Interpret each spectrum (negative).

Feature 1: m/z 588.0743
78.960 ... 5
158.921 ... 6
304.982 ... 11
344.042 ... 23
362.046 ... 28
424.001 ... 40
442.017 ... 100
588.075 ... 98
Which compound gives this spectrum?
Composition C16H24N5O15P2-; not identified further. Likely class: Purine nucleotides. Estimated probability 1.00. RT 461 s.

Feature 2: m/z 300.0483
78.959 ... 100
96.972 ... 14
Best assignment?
Composition C8H15NO9P-; not identified further. Likely class: Organooxygen compounds. Possibly formed in the source. Estimated probability 1.00. RT 459 s.

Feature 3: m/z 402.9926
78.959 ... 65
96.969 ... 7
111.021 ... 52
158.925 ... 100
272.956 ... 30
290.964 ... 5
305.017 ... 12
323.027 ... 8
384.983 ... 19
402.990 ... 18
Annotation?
Peaks explained: 384.983 C9H11N2O11P2-, 323.027 C9H12N2O9P-, 305.017 C9H10N2O8P-, 78.959 O3P-. Level 2: Uridine 5'-diphosphate | C9H14N2O12P2 | [M-H]- | O=c1ccn(C2OC(COP(=O)(O)OP(=O)(O)O)C(O)C2O)c(=O)[nH]1. Compound class: Nucleosides, nucleotides, and analogues > Pyrimidine nucleotides. RT 438 s.

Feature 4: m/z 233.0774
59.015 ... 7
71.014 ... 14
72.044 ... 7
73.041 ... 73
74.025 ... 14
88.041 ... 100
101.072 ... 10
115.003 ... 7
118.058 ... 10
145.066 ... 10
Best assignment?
Composition C8H13N2O6-; not identified further. Likely class: Carboxylic acids and derivatives. Estimated probability 1.00. RT 428 s.

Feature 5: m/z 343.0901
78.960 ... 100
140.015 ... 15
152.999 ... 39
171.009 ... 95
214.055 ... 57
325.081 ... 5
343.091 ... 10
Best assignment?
Peaks explained: 325.081 C10H18N2O8P-, 78.960 O3P-. Ion C10H20N2O9P-, likely [M-H]- of C10H21N2O9P; structure open. Likely class: Carboxylic acids and derivatives. Estimated probability 0.92. RT 432 s.
Structure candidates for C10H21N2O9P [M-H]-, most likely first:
- NC(CCC(=O)NCCOP(=O)(O)OCC(O)CO)C(=O)O (in silico): 0.20
- NC(=O)CCC(NCCOP(=O)(O)OCC(O)CO)C(=O)O (in silico): 0.03
- something else: 0.77

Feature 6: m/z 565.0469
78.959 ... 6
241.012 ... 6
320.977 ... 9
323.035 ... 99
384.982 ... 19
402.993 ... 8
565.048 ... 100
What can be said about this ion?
Composition C15H23N2O17P2-; not identified further. Likely class: Pyrimidine nucleotides. Estimated probability 1.00. RT 456 s.

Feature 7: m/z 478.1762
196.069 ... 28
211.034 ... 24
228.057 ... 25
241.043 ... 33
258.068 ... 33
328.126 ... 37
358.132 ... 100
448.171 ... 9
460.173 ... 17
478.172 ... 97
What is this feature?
Ion C17H28N5O11-, likely [M-H]- of C17H29N5O11; structure open. Estimated probability 0.96. RT 430 s.

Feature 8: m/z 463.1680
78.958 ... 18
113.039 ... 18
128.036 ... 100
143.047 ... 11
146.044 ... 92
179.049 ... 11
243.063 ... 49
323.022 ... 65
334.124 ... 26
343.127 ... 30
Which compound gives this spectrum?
Main product ions: 243.063 C9H11N2O6-, 128.036 C5H6NO3-. Composition C17H27N4O11-; not identified further. Estimated probability 0.94. RT 460 s.

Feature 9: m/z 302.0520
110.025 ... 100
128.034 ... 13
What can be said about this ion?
Fragments: 128.034 C5H6NO3-, 110.025 C5H4NO2-. Ion C11H12NO9-, likely [M-H]- of C11H13NO9; structure open. Likely class: Carboxylic acids and derivatives. Estimated probability 0.95. RT 484 s.
Structure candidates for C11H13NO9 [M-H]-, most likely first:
- O=C(O)CCC(C(=O)O)N1C(=O)CC(O)(CC(=O)O)C1=O: 0.12
- O=C(O)C=C(CC(=O)NC(CCC(=O)O)C(=O)O)C(=O)O (in silico): 0.11
- something else: 0.77

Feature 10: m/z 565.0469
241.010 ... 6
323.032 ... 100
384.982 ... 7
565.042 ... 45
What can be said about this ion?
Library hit: Uridine diphosphate glucose; C15H24N2O17P2; [M-H]-; O=c1ccn(C2OC(COP(=O)(O)OP(=O)(O)OC3OC(CO)C(O)C(O)C3O)C(O)C2O)c(=O)[nH]1. Regioisomers cannot be ruled out by MS2. Compound class: Nucleosides, nucleotides, and analogues / Pyrimidine nucleotides. RT 451 s.

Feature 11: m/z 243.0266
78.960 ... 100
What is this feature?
Ion C6H12O8P-, likely [M-H]- of C6H13O8P; structure open. Estimated probability 0.93. RT 430 s.

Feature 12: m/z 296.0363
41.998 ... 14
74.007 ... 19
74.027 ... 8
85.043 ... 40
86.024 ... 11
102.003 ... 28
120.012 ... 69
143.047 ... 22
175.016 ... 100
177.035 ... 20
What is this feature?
Fragment formulas: 175.016 C5H7N2O3S-, 120.012 C3H6NO2S-. Composition C8H14N3O5S2-; not identified further. Likely class: Carboxylic acids and derivatives. Estimated probability 1.00. RT 446 s.

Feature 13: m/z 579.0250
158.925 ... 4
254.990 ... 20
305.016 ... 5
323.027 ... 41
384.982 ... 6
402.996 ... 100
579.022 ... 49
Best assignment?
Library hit: Uridine 5'-diphosphoglucuronic acid; C15H22N2O18P2; [M-H]-; O=C(O)C1OC(OP(=O)(O)OP(=O)(O)OCC2OC(n3ccc(=O)[nH]c3=O)C(O)C2O)C(O)C(O)C1O. Isomers are not excluded. Class: Nucleosides, nucleotides, and analogues > Pyrimidine nucleotides. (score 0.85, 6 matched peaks). RT 481 s.

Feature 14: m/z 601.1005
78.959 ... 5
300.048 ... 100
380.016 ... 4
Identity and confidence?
Assigned ions: 380.016 C8H16NO12P2-, 78.959 O3P-. Composition C16H31N2O18P2-; not identified further. Likely class: Organooxygen compounds. Estimated probability 0.98. RT 456 s.

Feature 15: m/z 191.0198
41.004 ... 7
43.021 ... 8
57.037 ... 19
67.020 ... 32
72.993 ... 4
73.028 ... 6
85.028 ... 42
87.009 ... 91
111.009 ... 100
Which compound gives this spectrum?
Fragment formulas: 111.009 C5H3O3-, 87.009 C3H3O3-. Neutral formula C6H8O7 ([M-H]-); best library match Citric acid, SMILES O=C(O)CC(O)(CC(=O)O)C(=O)O. Class: Organic acids and derivatives > Carboxylic acids and derivatives. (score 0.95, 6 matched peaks). RT 477 s.

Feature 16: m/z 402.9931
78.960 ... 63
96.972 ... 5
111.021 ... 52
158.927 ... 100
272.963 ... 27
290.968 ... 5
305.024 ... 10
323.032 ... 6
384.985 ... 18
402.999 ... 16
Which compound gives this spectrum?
The precursor loses H2O (water) to 384.985. Marker ions: 78.960 metaphosphate. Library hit: Uridine 5'-diphosphate; C9H14N2O12P2; [M-H]-; O=c1ccn(C2OC(COP(=O)(O)OP(=O)(O)O)C(O)C2O)c(=O)[nH]1. (Nucleosides, nucleotides, and analogues > Pyrimidine nucleotides). RT 453 s.

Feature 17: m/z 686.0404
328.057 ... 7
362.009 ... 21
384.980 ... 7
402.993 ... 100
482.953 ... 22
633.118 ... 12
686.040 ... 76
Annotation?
Ion C17H27N3O20P3-, likely [M-H]- of C17H28N3O20P3; structure open. Likely class: Pyrimidine nucleotides. Estimated probability 0.94. RT 491 s.
Structure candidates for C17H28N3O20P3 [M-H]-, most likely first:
- CC(=O)NC1C(OP(=O)(O)OP(=O)(O)OCC2OC(n3ccc(=O)[nH]c3=O)C(O)C2O)OC(CO)C(O)C1OP(=O)(O)O: 0.16
- CC(=O)NC1C(OP(=O)(O)OP(=O)(O)OP(=O)(O)OCC2OC(n3ccc(=O)[nH]c3=O)C(O)C2O)OC(CO)C(O)C1O (in silico): 0.15
- CC(=O)NC1C(OP(=O)(O)OP(=O)(O)OCC2OC(n3ccc(=O)[nH]c3=O)C(O)C2O)OC(COP(=O)(O)O)C(O)C1O: 0.06
- something else: 0.63

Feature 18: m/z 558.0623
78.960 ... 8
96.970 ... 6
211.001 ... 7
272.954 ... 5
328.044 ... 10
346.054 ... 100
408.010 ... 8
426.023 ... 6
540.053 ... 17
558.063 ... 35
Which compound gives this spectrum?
Marker ions: 96.970 dihydrogen phosphate, 78.960 metaphosphate. [M-H]- of Adenosine 5'-diphosphoribose (C15H23N5O14P2); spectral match. Nc1ncnc2c1ncn2C1OC(COP(=O)(O)OP(=O)(O)OCC(O)C(O)C(O)C=O)C(O)C1O. Compound class: Nucleosides, nucleotides, and analogues / Purine nucleotides. RT 435 s.

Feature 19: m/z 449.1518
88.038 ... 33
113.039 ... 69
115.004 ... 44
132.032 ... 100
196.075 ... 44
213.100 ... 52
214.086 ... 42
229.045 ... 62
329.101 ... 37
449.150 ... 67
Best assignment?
Fragment formulas: 229.045 C8H9N2O6-, 214.086 C13H12NO2-, 115.004 C4H3O4-, 113.039 C9H5-. Ion C16H25N4O11-, likely [M-H]- of C16H26N4O11; structure open. Estimated probability 0.98. RT 465 s.
Structure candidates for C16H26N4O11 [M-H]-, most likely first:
- CC(=O)NC1C(NC(=O)CC(N)C(=O)NC(CC(=O)O)C(=O)O)OC(CO)C(O)C1O (in silico): 0.12
- something else: 0.88

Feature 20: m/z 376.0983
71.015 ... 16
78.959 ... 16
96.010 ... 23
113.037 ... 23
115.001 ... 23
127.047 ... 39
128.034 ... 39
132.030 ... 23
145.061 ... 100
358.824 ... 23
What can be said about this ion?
Peaks explained: 145.061 C5H9N2O3-, 132.030 C4H6NO4-, 128.034 C5H6NO3-, 96.010 C4H2NO2-. Ion C13H18N3O10-, likely [M-H]- of C13H19N3O10; structure open. Likely class: Carboxylic acids and derivatives. Estimated probability 0.94. RT 487 s.
Structure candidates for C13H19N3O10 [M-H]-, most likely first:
- Glu-Asp-Asp, NC(CCC(=O)O)C(=O)NC(CC(=O)O)C(=O)NC(CC(=O)O)C(=O)O: 0.19
- NC(CCC(=O)NC(CC(=O)O)C(=O)NC(CC(=O)O)C(=O)O)C(=O)O (in silico): 0.16
- something else: 0.65

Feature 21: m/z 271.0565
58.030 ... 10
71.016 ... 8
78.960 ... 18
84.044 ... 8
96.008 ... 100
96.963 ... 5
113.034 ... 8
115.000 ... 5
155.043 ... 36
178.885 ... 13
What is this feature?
Main product ions: 113.034 C4H5N2O2-, 96.008 C4H2NO2-, 84.044 C4H6NO-, 58.030 C2H4NO-. Ion C10H11N2O7-, likely [M-H]- of C10H12N2O7; structure open. Likely class: Carboxylic acids and derivatives. Estimated probability 0.94. RT 461 s.
Structure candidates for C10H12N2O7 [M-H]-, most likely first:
- CC(=O)NC1CC(=O)N(C(CC(=O)O)C(=O)O)C1=O (in silico): 0.21
- something else: 0.79

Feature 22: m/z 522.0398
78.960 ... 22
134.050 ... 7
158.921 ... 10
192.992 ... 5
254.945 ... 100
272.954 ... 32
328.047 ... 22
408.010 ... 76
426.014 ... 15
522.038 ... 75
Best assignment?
Ion C15H18N5O12P2-, likely [M-H]- of C15H19N5O12P2; structure open. Likely class: Purine nucleotides. Estimated probability 0.99. RT 435 s.
Structure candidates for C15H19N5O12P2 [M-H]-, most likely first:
- Nc1ncnc2c1ncn2C1OC(COP(=O)(O)OP(=O)(O)OCC2C=CC(=O)O2)C(O)C1O (in silico): 0.16
- something else: 0.84

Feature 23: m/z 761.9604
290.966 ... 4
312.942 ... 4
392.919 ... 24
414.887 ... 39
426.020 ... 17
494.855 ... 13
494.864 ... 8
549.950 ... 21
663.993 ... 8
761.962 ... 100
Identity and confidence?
No confident match or formula. RT 471 s.

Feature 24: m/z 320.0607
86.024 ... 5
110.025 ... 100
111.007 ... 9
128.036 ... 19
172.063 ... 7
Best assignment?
Fragment formulas: 128.036 C5H6NO3-, 111.007 C5H3O3-, 110.025 C5H4NO2-. Ion C11H14NO10-, likely [M-H]- of C11H15NO10; structure open. Likely class: Carboxylic acids and derivatives. Estimated probability 1.00. RT 484 s.
Structure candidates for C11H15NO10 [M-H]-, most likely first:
- O=C(O)CCC(NC(=O)CC(O)(CC(=O)O)C(=O)O)C(=O)O: 0.47
- O=C(O)CCC(NC(=O)C(O)(CC(=O)O)CC(=O)O)C(=O)O: 0.30
- something else: 0.23

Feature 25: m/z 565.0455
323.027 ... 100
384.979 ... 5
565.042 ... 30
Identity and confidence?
Neutral formula C15H24N2O17P2 ([M-H]-); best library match Uridine diphosphate glucose, SMILES O=c1ccn(C2OC(COP(=O)(O)OP(=O)(O)OC3OC(CO)C(O)C(O)C3O)C(O)C2O)c(=O)[nH]1. Stereochemistry is not determined. (Nucleosides, nucleotides, and analogues > Pyrimidine nucleotides). RT 451 s.

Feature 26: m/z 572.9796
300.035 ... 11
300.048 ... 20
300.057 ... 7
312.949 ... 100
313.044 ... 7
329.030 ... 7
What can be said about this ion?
Ion C11H21NaO19P3-, likely [M+Na-2H]- of C11H23O19P3; structure open. Likely class: Organooxygen compounds. This ion alone may not settle the call. Estimated probability 0.90. RT 471 s.

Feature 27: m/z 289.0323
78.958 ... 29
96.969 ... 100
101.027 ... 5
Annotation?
Composition C7H14O10P-; not identified further. Likely class: Organooxygen compounds. Estimated probability 1.00. RT 472 s.

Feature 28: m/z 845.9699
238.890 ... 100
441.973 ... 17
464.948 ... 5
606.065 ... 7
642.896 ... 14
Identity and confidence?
Not annotated. RT 441 s.

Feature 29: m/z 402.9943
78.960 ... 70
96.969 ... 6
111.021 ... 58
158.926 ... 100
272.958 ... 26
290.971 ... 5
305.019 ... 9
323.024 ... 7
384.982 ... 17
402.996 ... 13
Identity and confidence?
Fragments: 384.982 C9H11N2O11P2-, 323.024 C9H12N2O9P-, 305.019 C9H10N2O8P-, 78.960 O3P-. Putatively Uridine 5'-diphosphate (C9H14N2O12P2, [M-H]-): c1cn(C2OC(COP(=O)(O)OP(=O)(O)O)C(O)C2O)c(=O)[nH]c1=O. (Pyrimidine nucleotides). RT 439 s.

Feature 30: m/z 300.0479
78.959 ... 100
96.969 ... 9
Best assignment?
Fragments: 96.969 H2O4P-, 78.959 O3P-. Composition C8H15NO9P-; not identified further. Likely class: Organooxygen compounds. Possibly formed in the source. Estimated probability 1.00. RT 457 s.

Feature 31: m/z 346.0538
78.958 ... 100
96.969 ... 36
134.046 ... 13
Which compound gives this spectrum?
Assigned ions: 96.969 H2O4P-, 78.958 O3P-. Neutral formula C10H14N5O7P ([M-H]-); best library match adenosine 5'-monophosphate, SMILES C1(n2cnc3c(N)ncnc32)OC(COP(=O)(O)O)C(O)C1O. Could also be 2'-Deoxyguanosine 5'-monophosphate (Nc1nc(=O)c2ncn(C3CC(O)C(COP(=O)(O)O)O3)c2[nH]1). Belongs to Purine nucleotides. RT 446 s.

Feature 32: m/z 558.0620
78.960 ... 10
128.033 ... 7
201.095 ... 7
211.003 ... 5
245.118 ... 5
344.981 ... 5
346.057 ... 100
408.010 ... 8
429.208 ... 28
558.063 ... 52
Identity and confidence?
[M-H]- of C15H23N5O14P2. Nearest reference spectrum Adenosine 5'-diphosphoribose, C1(COP(=O)(O)OP(=O)(O)OCC(O)C(O)C(O)C=O)OC(n2cnc3c(N)ncnc32)C(O)C1O; the fit is partial, so an isomer is as likely. Could also be Nc1ncnc2c1ncn2C1OC(COP(=O)(O)OP(=O)(O)OCC2OC(O)C(O)C2O)C(O)C1O. Class: Purine nucleotides. RT 431 s.

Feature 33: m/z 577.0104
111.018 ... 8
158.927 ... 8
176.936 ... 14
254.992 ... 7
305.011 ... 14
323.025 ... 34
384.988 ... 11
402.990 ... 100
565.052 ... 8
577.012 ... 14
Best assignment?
Ion C15H19N2O18P2-, likely [M-H]- of C15H20N2O18P2; structure open. Likely class: Pyrimidine nucleotides. Estimated probability 0.96. RT 489 s.
Structure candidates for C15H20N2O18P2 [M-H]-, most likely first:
- O=C(O)C1OC(OP(=O)(O)OP(=O)(O)OCC2OC(n3ccc(=O)[nH]c3=O)C(O)C2O)C(O)C(O)C1=O (in silico): 0.11
- something else: 0.89

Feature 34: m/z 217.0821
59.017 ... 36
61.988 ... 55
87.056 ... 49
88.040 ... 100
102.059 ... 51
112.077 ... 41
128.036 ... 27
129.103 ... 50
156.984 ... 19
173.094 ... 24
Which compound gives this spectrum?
Composition C8H13N2O5-; not identified further. Likely class: Carboxylic acids and derivatives. Estimated probability 1.00. RT 431 s.

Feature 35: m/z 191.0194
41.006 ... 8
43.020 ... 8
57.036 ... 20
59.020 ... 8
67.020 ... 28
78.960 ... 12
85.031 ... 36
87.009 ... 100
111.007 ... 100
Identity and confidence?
Main product ions: 111.007 C5H3O3-, 87.009 C3H3O3-, 67.020 C4H3O-. [M-H]-, C6H8O7, O=C(O)CC(O)(CC(=O)O)C(=O)O, Citric acid [level 2]. Compound class: Carboxylic acids and derivatives. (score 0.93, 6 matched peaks). RT 463 s.

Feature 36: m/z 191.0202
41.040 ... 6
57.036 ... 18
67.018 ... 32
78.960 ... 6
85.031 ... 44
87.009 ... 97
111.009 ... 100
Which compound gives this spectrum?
Peaks explained: 111.009 C5H3O3-, 87.009 C3H3O3-. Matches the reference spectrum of Citric acid. Formula C6H8O7, ion [M-H]-, structure O=C(O)CC(O)(CC(=O)O)C(=O)O. Class: Carboxylic acids and derivatives. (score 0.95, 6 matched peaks). RT 478 s.

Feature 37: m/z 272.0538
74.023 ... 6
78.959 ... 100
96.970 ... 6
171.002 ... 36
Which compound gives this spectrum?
Composition C7H15NO8P-; not identified further. Estimated probability 1.00. RT 425 s.

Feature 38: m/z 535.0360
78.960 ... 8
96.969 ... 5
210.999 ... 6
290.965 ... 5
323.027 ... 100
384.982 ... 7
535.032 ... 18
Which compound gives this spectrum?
Ion C14H21N2O16P2-, likely [M-H]- of C14H22N2O16P2; structure open. Likely class: Pyrimidine nucleotides. Estimated probability 1.00. RT 443 s.
Structure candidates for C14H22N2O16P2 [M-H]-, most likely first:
- UDP-xylose, O=c1nc(O)ccn1C1OC(COP(=O)(O)OP(=O)(O)OC2OCC(O)C(O)C2O)C(O)C1O: 0.30
- O=c1ccn(C2OC(COP(=O)(O)OP(=O)(O)OC3OC(CO)C(O)C3O)C(O)C2O)c(=O)[nH]1: 0.21
- Uridine 5'-(alpha-apio-furanosyl pyrophosphate), O=c1ccn(C2OC(COP(=O)(O)OP(=O)(O)OC3OCC(O)(CO)C3O)C(O)C2O)c(=O)[nH]1: 0.07
- O=c1ccn(C2OC(COP(=O)(O)OP(=O)(O)OCC3OC(O)C(O)C3O)C(O)C2O)c(=O)[nH]1: 0.03
- something else: 0.39

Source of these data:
Source: Homo sapiens
Instrument: ABI Sciex 6600 TripleTOF
Run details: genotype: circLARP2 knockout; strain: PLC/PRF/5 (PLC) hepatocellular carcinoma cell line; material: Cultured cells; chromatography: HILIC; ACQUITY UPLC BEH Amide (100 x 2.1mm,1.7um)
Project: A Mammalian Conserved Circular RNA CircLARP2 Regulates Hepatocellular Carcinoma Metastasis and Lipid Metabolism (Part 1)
